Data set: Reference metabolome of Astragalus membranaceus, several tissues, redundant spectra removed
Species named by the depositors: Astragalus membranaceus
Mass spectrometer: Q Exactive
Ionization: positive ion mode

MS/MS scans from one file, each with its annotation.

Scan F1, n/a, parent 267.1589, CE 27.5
267.1590[1000] [C15H23O4+ precursor]|81.0707[671] [C6H9+]|147.1169[512] [C11H15+]|105.0704[263] [C8H9+]|123.1171[253] [C9H15+]|67.0551[224] [C5H7+]
95.0861[216] [C7H11+]|119.0859[185] [C9H11+]|121.1015[185] [C9H13+]|165.1275[149] [C11H17O+]|91.0548[148] [C7H7+]|69.0708[106] [C5H9+]
107.0859[103] [C8H11+]|79.0549[99] [C6H7+]|93.0703[77] [C7H9+]|83.0862[65] [C6H11+]|97.0654[63] [C6H9O+]|109.0652[61] [C7H9O+]
ID: Composition C15H23O4+; not identified further.

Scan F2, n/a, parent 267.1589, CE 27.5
267.1586[1000] [C15H23O4+ precursor]|81.0706[633] [C6H9+]|147.1169[437] [C11H15+]|123.1171[312] [C9H15+]|105.0705[270] [C8H9+]|119.0857[231] [C9H11+]
67.0551[207] [C5H7+]|95.0861[191] [C7H11+]|91.0549[174] [C7H7+]|121.1015[152] [C9H13+]|165.1274[115] [C11H17O+]|79.0548[66] [C6H7+]
83.0863[66] [C6H11+]|107.0858[65] [C8H11+]|83.0499[51] [C5H7O+]|69.0707[49] [C5H9+]|95.0498[40] [C6H7O+]|55.0553[38] [C4H7+]
ID: Composition C15H23O4+; not identified further.

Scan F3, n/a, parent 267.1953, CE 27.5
93.0705[1000] [C7H9+]|79.0550[674] [C6H7+]|81.0706[662] [C6H9+]|121.1013[565] [C9H13+]|107.0860[507] [C8H11+]|95.0862[484] [C7H11+]
67.0552[480] [C5H7+]|91.0548[448] [C7H7+]|119.0859[327] [C9H11+]|133.1014[314] [C10H13+]|131.0858[279] [C10H11+]|121.0651[270] [C8H9O+]
105.0706[239] [C8H9+]|235.1693[219] [C15H23O2+]|109.1016[217] [C8H13+]|69.0707[205] [C5H9+]|117.0703[171] [C9H9+]|135.1168[168] [C10H15+]
ID: Composition C16H27O3+; not identified further.

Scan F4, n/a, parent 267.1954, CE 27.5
93.0705[1000] [C7H9+]|121.1015[827] [C9H13+]|91.0548[823] [C7H7+]|235.1692[778] [C15H23O2+]|79.0550[734] [C6H7+]|81.0706[643] [C6H9+]
107.0860[578] [C8H11+]|67.0551[572] [C5H7+]|117.0702[537] [C9H9+]|95.0862[485] [C7H11+]|131.0858[456] [C10H11+]|105.0703[337] [C8H9+]
119.0859[334] [C9H11+]|69.0708[318] [C5H9+]|133.1014[311] [C10H13+]|217.1588[277] [C15H21O+]|199.1478[236] [C15H19+]|109.1019[215] [C8H13+]
ID: Composition C16H27O3+; not identified further.

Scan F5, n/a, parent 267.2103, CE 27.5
267.2106[1000] [C20H27+ precursor]|211.1481[125] [C16H19+]|225.1640[101] [C17H21+]|197.1328[74] [C15H17+]|252.1867[57]|183.1175[52] [C14H15+]
169.1013[48] [C13H13+]|95.0861[46] [C7H11+]|109.1015[46] [C8H13+]|237.1632[43]|185.1322[39] [C14H17+]|81.0707[38] [C6H9+]
157.1011[37] [C12H13+]|159.1174[37] [C12H15+]|196.1254[35] [C15H16+•]|69.0706[29] [C5H9+]|171.1169[24] [C13H15+]|210.1405[23] [C16H18+•]
ID: Composition C20H27+; not identified further.

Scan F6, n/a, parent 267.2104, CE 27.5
267.2108[1000] [C20H27+ precursor]|225.1636[120] [C17H21+]|211.1481[116] [C16H19+]|197.1328[86] [C15H17+]|183.1169[70] [C14H15+]|252.1867[62] [C19H24+•]
169.1016[50] [C13H13+]|185.1324[48] [C14H17+]|171.1171[35] [C13H15+]|237.1633[33] [C18H21+]|157.1014[32] [C12H13+]|119.0858[30] [C9H11+]
196.1248[29] [C15H16+•]|249.1847[28]|67.0550[25] [C5H7+]|210.1403[25] [C16H18+•]|81.0341[24]|95.0860[24] [C7H11+]
ID: Composition C20H27+; not identified further.

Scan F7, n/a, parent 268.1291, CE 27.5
208.0969[1000] [C11H14NO3+]|180.1019[269] [C10H14NO2+]|162.0913[165] [C10H12NO+]|136.0759[47] [C8H10NO+]|268.1313[37] [C12H18N3O4+ precursor]|190.0859[34]
98.0607[33]|140.0709[25]|251.1025[24]|111.0807[23]|134.0966[23]|93.0707[21]
ID: Composition C12H18N3O4+; not identified further.

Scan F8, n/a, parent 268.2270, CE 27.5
121.1014[1000] [C9H13+]|205.1951[946] [C15H25+]|69.0708[822] [C5H9+]|135.1170[702] [C10H15+]|93.0704[670] [C7H9+]|107.0860[602] [C8H11+]
139.1119[598] [C9H15O+]|251.2003[524] [C16H27O2+]|81.0707[523] [C6H9+]|95.0861[501] [C7H11+]|67.0551[489] [C5H7+]|268.2274[474] [C16H30NO2+ precursor]
109.1015[433] [C8H13+]|233.1903[386] [C16H25O+]|123.1168[351] [C9H15+]|79.0551[344] [C6H7+]|55.0187[266] [C3H3O+]|215.1793[247] [C16H23+]
ID: Composition C16H30NO2+; not identified further.

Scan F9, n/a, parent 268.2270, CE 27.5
71.0863[1000] [C5H11+]|99.0809[841] [C6H11O+]|251.2003[554] [C16H27O2+]|141.0909[444] [C8H13O2+]|95.0861[315] [C7H11+]|135.1171[257] [C10H15+]
81.0706[233] [C6H9+]|268.2263[233] [C16H30NO2+ precursor]|67.0551[200] [C5H7+]|109.1015[181] [C8H13+]|153.1271[148] [C10H17O+]|119.0857[129] [C9H11+]
93.0704[112] [C7H9+]|233.1899[97] [C16H25O+]|127.1118[91] [C8H15O+]|137.0963[84] [C9H13O+]|79.0548[70] [C6H7+]|133.1011[64] [C10H13+]
ID: Composition C16H30NO2+; not identified further.

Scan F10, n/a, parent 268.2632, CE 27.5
268.2637[1000] [C17H34NO+ precursor]|69.0708[592] [C5H9+]|83.0863[534] [C6H11+]|97.1017[453] [C7H13+]|57.0708[316] [C4H9+]|135.1171[216] [C10H15+]
251.2367[216] [C17H31O+]|81.0707[210] [C6H9+]|233.2272[203] [C17H29+]|121.1014[202] [C9H13+]|71.0863[200] [C5H11+]|55.0552[191] [C4H7+]
95.0862[188] [C7H11+]|100.0762[172] [C5H10NO+]|109.1016[158] [C8H13+]|114.0914[151] [C6H12NO+]|97.0654[148] [C6H9O+]|111.0807[144] [C7H11O+]
ID: Composition C17H34NO+; not identified further.

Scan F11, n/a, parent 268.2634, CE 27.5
268.2635[1000] [C17H34NO+ precursor]|69.0707[481] [C5H9+]|83.0862[435] [C6H11+]|97.1018[362] [C7H13+]|233.2264[234] [C17H29+]|57.0708[227] [C4H9+]
55.0552[215] [C4H7+]|251.2372[215] [C17H31O+]|95.0861[210] [C7H11+]|81.0706[183] [C6H9+]|135.1171[176] [C10H15+]|71.0863[173] [C5H11+]
114.0916[162] [C6H12NO+]|100.0763[138] [C5H10NO+]|97.0653[130] [C6H9O+]|121.1016[126] [C9H13+]|109.1015[120] [C8H13+]|93.0703[113] [C7H9+]
ID: Composition C17H34NO+; not identified further.

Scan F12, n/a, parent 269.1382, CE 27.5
163.1118[1000] [C11H15O+]|145.1013[399] [C11H13+]|173.0962[293] [C12H13O+]|93.0705[199] [C7H9+]|107.0860[171] [C8H11+]|135.1170[170] [C10H15+]
105.0704[167] [C8H9+]|95.0861[162] [C7H11+]|121.0651[155] [C8H9O+]|181.1224[155] [C11H17O2+]|233.1176[150] [C14H17O3+]|187.1117[145] [C13H15O+]
81.0706[137] [C6H9+]|191.1067[136] [C12H15O2+]|159.1169[130] [C12H15+]|215.1069[120] [C14H15O2+]|97.0655[113] [C6H9O+]|107.0496[111] [C7H7O+]
ID: Likely formula C14H20O5 ([M+H]+, ion C14H21O5+).

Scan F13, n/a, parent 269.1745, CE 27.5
269.1746[1000] [C15H25O4+ precursor]|81.0706[891] [C6H9+]|93.0704[793] [C7H9+]|67.0551[686] [C5H7+]|107.0859[471] [C8H11+]|79.0550[387] [C6H7+]
149.1328[365] [C11H17+]|159.1169[310] [C12H15+]|57.0345[278] [C3H5O+]|95.0861[269] [C7H11+]|69.0707[228] [C5H9+]|91.0546[224] [C7H7+]
195.1378[201] [C12H19O2+]|97.0652[195] [C6H9O+]|83.0862[190] [C6H11+]|121.1013[182] [C9H13+]|117.0702[159] [C9H9+]|177.1277[158] [C12H17O+]
ID: Composition C15H25O4+; not identified further.

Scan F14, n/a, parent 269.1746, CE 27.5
81.0706[1000] [C6H9+]|269.1747[885] [C15H25O4+ precursor]|93.0704[770] [C7H9+]|67.0551[583] [C5H7+]|149.1324[440] [C11H17+]|107.0861[400] [C8H11+]
79.0550[371] [C6H7+]|69.0707[344] [C5H9+]|57.0345[341] [C3H5O+]|95.0862[317] [C7H11+]|83.0863[216] [C6H11+]|121.1014[216] [C9H13+]
159.1169[212] [C12H15+]|55.0552[184] [C4H7+]|97.0653[146] [C6H9O+]|91.0548[129] [C7H7+]|177.1275[128] [C12H17O+]|195.1380[126] [C12H19O2+]
ID: Composition C15H25O4+; not identified further.

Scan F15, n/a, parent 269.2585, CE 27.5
228.2321[1000] [C14H30NO+]|88.0763[101] [C4H10NO+]|102.0918[59] [C5H12NO+]|57.0708[40] [C4H9+]|74.0608[23]
ID: Composition C16H33N2O+; not identified further.

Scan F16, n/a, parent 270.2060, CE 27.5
235.1692[1000] [C15H23O2+]|81.0706[561] [C6H9+]|95.0861[532] [C7H11+]|121.1014[503] [C9H13+]|93.0705[447] [C7H9+]|133.1012[413] [C10H13+]
107.0859[405] [C8H11+]|67.0551[393] [C5H7+]|119.0858[383] [C9H11+]|109.1015[374] [C8H13+]|57.0709[351] [C4H9+]|137.0962[351] [C9H13O+]
69.0707[320] [C5H9+]|252.1965[298] [C15H26NO2+]|217.1587[280] [C15H21O+]|91.0548[252] [C7H7+]|79.0549[245] [C6H7+]|83.0862[238] [C6H11+]
ID: Composition C15H28NO3+; not identified further.

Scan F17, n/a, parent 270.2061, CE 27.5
170.1175[1000] [C9H16NO2+]|252.1953[725] [C15H26NO2+]|235.1692[696] [C15H23O2+]|109.0652[603] [C7H9O+]|81.0705[518] [C6H9+]|125.0962[432] [C8H13O+]
97.1016[421] [C7H13+]|107.0859[416] [C8H11+]|135.0806[249] [C9H11O+]|93.0704[233] [C7H9+]|153.0913[204] [C9H13O2+]|131.0857[200] [C10H11+]
79.0549[195] [C6H7+]|95.0862[181] [C7H11+]|117.0700[181] [C9H9+]|121.1015[179] [C9H13+]|199.1481[176] [C15H19+]|142.1223[175] [C8H16NO+]
ID: Composition C15H28NO3+; not identified further.

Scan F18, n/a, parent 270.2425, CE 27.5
57.0708[1000] [C4H9+]|95.0862[835] [C7H11+]|81.0706[805] [C6H9+]|69.0707[685] [C5H9+]|235.1693[626]|109.1015[582] [C8H13+]
270.2424[550] [C16H32NO2+ precursor]|67.0551[544] [C5H7+]|83.0862[541] [C6H11+]|85.1019[512] [C6H13+]|107.0860[487] [C8H11+]|97.1015[463] [C7H13+]
137.0962[453] [C9H13O+]|133.1012[442] [C10H13+]|113.0963[408] [C7H13O+]|93.0701[381] [C7H9+]|121.1015[370] [C9H13+]|217.1955[361] [C16H25+]
ID: Composition C16H32NO2+; not identified further.

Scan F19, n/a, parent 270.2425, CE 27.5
57.0708[1000] [C4H9+]|95.0862[835] [C7H11+]|81.0706[805] [C6H9+]|69.0707[685] [C5H9+]|235.1693[626]|109.1015[582] [C8H13+]
270.2424[550] [C16H32NO2+ precursor]|67.0551[544] [C5H7+]|83.0862[541] [C6H11+]|85.1019[512] [C6H13+]|107.0860[487] [C8H11+]|97.1015[463] [C7H13+]
137.0962[453] [C9H13O+]|133.1012[442] [C10H13+]|113.0963[408] [C7H13O+]|93.0701[381] [C7H9+]|121.1015[370] [C9H13+]|217.1955[361] [C16H25+]
ID: Composition C16H32NO2+; not identified further.

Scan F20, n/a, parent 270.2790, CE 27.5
270.2791[1000] [C17H36NO+ precursor]|102.0918[56] [C5H12NO+]|116.1073[36] [C6H14NO+]|57.0708[27] [C4H9+]|88.0763[18] [C4H10NO+]|58.0296[17] [C2H4NO+]
71.0862[7] [C5H11+]|196.0833[6]|69.0707[5] [C5H9+]|130.1228[5] [C7H16NO+]
ID: Likely formula C17H35NO ([M+H]+, ion C17H36NO+).
Structure candidates for C17H35NO [M+H]+, most likely first: N-Methyl hexadecanamide, CCCCCCCCCCCCCCCC(=O)NC, p=46%; something else, p=54%

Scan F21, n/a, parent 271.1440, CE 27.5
271.1440[1000] [C16H19N2O2+ precursor]|256.1205[623] [C15H16N2O2+•]|228.1255[294] [C14H16N2O+•]|255.1127[192] [C15H15N2O2+]|243.1492[189] [C15H19N2O+]|226.1227[180] [C15H16NO+]
198.1277[111] [C14H16N+]|227.1177[103] [C14H15N2O+]|211.0994[70] [C14H13NO+•]|183.1038[67] [C13H13N+•]|213.1023[54] [C13H13N2O+]|215.1553[45] [C14H19N2+]
109.0288[44] [C6H5O2+]|127.0393[44]|108.0815[38] [C7H10N+]|197.0833[36]|214.1091[36]|199.0861[35] [C12H11N2O+]
ID: Likely formula C16H18N2O2 ([M+H]+, ion C16H19N2O2+).

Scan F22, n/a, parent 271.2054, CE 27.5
271.2055[1000] [C19H27O+ precursor]|227.1793[506] [C17H23+]|95.0861[262] [C7H11+]|253.1943[217]|119.0857[180] [C9H11+]|107.0861[177] [C8H11+]
81.0707[154] [C6H9+]|131.0858[130] [C10H11+]|159.1169[130] [C12H15+]|135.1166[125] [C10H15+]|145.1014[122] [C11H13+]|157.1012[121] [C12H13+]
171.1169[120] [C13H15+]|109.1014[118] [C8H13+]|133.1014[118] [C10H13+]|121.1017[112] [C9H13+]|93.0705[100] [C7H9+]|183.1175[97] [C14H15+]
ID: Composition C19H27O+; not identified further.

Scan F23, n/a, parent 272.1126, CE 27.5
110.0604[1000] [C6H8NO+]|85.0291[111] [C4H5O2+]|92.0500[109] [C6H6N+]|272.1138[107] [C12H18NO6+ precursor]|70.0659[38]|69.0344[35]
97.0290[34]|127.0396[25]
ID: Composition C12H18NO6+; not identified further.

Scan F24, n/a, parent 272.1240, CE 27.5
272.1241[1000] [C11H18N3O5+ precursor]|154.0499[757] [C7H8NO3+]|186.0762[533] [C8H12NO4+]|126.0553[200] [C6H8NO2+]|87.0560[166] [C3H7N2O+]|94.0293[40] [C5H4NO+]
212.1037[32] [C9H14N3O3+]|180.0770[28]|153.0899[19]|240.0968[18]|70.0659[17]|86.0970[17]
167.0816[16]
ID: Tentative composition C11H18N3O5+.

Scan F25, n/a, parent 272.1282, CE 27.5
107.0496[1000] [C7H7O+ hydroxybenzyl]|272.1282[474] [C16H18NO3+ precursor]|255.1014[294] [C16H15O3+]|161.0598[251] [C10H9O2+]|72.0817[164]|123.0444[97] [C7H7O2+]
143.0490[97] [C10H7O+]|114.0916[86]|145.0647[81] [C10H9O+]|70.0659[63]|86.0972[59]|237.0908[57] [C16H13O2+]
84.0815[37]|231.1702[34]|209.0967[29] [C15H13O+]
ID: [M+H]+, C16H17NO3, Oc1ccc(CC2NCCc3cc(O)c(O)cc32)cc1, Higenamine [level 2]

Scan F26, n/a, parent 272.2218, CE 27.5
254.2114[1000] [C15H28NO2+]|95.0860[199] [C7H11+]|208.2063[175] [C14H26N+]|109.1013[171] [C8H13+]|69.0707[155] [C5H9+]|121.1013[135] [C9H13+]
81.0706[118] [C6H9+]|135.1169[105] [C10H15+]|93.0704[102] [C7H9+]|191.1798[91] [C14H23+]|152.1438[85] [C10H18N+]|67.0550[83] [C5H7+]
83.0863[81] [C6H11+]|97.1018[67] [C7H13+]|71.0861[64] [C5H11+]|138.1279[40] [C9H16N+]|57.0709[37]|97.0653[35]
ID: Likely formula C15H29NO3 ([M+H]+, ion C15H30NO3+).
Structure candidates for C15H29NO3 [M+H]+, most likely first: 15-amino-15-oxopentadecanoic acid, NC(=O)CCCCCCCCCCCCCC(=O)O (in silico), p=16%; something else, p=84%

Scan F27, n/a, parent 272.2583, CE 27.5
254.2477[1000] [C16H32NO+]|69.0708[939] [C5H9+]|83.0862[922] [C6H11+]|97.1017[705] [C7H13+]|237.2212[540] [C16H29O+]|81.0707[530] [C6H9+]
57.0709[516] [C4H9+]|95.0861[482] [C7H11+]|219.2103[466] [C16H27+]|135.1169[410] [C10H15+]|71.0863[393] [C5H11+]|121.1014[372] [C9H13+]
149.1326[354] [C11H17+]|55.0552[332] [C4H7+]|97.0654[303] [C6H9O+]|107.0857[288] [C8H11+]|272.2608[272] [C16H34NO2+ precursor]|109.1015[270] [C8H13+]
ID: Composition C16H34NO2+; not identified further.

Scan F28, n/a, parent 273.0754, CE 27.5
189.0547[1000] [C11H9O3+]|273.0758[576] [C15H13O5+ precursor]|97.0289[250] [C5H5O2+]|215.0703[155] [C13H11O3+]|227.0697[123] [C14H11O3+]|109.1019[100]
199.0748[90] [C13H11O2+]|95.0861[85]|245.0813[85] [C14H13O4+]|255.0655[85] [C15H11O4+]|207.0652[82] [C11H11O4+]|81.0705[75]
107.0859[63]|121.1014[59]|69.0707[58]|123.1170[48]|157.0650[48] [C11H9O+]|105.0704[47] [C8H9+]
ID: Composition C15H13O5+; not identified further.

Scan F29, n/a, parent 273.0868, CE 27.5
159.0918[1000] [C10H11N2+]|245.0920[781] [C13H13N2O3+]|227.0814[569] [C13H11N2O2+]|185.0710[490] [C11H9N2O+]|170.0603[398] [C11H8NO+]|187.0867[270] [C11H11N2O+]
184.0759[239] [C12H10NO+]|273.0883[206] [C14H13N2O4+ precursor]|200.0706[205] [C12H10NO2+]|169.0759[190] [C11H9N2+]|201.1025[168] [C12H13N2O+]|130.0652[160] [C9H8N+]
132.0808[150] [C9H10N+]|153.0181[103] [C7H5O4+]|255.0765[88] [C14H11N2O3+]|231.0769[86] [C12H11N2O3+]|183.0919[56] [C12H11N2+]|188.0707[55] [C11H10NO2+]
ID: Composition C14H13N2O4+; not identified further.
